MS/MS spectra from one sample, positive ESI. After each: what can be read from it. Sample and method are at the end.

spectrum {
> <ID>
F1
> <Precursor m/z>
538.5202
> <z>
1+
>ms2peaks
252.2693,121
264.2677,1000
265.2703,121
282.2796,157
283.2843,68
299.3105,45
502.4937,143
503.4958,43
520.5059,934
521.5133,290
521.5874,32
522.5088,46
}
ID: Cer 18:1;O2/16:0, C34H67NO3, [M+H]+ (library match). Belongs to ceramide. It comes off at 710 s.

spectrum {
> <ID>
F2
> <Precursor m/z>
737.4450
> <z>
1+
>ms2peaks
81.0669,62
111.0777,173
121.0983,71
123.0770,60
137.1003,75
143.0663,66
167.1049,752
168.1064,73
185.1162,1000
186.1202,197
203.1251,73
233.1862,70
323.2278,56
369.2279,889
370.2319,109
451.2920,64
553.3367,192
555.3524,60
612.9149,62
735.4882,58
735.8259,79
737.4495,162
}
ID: Ion formula C40H65O12+; adduct and structure open. Class: Macrolides and analogues. (p = 1.00). It comes off at 634 s.

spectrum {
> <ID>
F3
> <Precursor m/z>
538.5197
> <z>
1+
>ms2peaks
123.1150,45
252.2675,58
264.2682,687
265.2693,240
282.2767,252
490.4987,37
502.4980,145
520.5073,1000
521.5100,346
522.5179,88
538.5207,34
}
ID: [M+H]+ of Cer 18:1;O2/16:0, C34H67NO3 (rule-based lipid annotation). Double-bond positions are not determined. It comes off at 709 s.

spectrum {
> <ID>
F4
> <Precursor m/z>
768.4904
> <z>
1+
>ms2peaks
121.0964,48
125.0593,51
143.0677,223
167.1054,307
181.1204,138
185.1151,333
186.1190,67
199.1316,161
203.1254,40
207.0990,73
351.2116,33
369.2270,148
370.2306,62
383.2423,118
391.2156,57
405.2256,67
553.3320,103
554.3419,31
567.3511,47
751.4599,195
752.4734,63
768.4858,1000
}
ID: Ion formula C41H70NO12+; adduct and structure open. Class: Macrolides and analogues. (p = 1.00). It comes off at 648 s.

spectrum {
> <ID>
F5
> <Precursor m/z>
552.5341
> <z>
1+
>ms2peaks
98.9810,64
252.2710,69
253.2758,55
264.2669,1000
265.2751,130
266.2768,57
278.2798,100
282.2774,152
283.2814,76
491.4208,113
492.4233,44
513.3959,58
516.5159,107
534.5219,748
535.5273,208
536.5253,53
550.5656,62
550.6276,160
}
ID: [M+H]+ of Cer 18:1;O2/17:0, C35H69NO3 (rule-based lipid annotation). Double-bond positions are not determined. It comes off at 760 s.

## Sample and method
MS platform: maXis
Method: maXis
Material: monactin
Run type: standard
Data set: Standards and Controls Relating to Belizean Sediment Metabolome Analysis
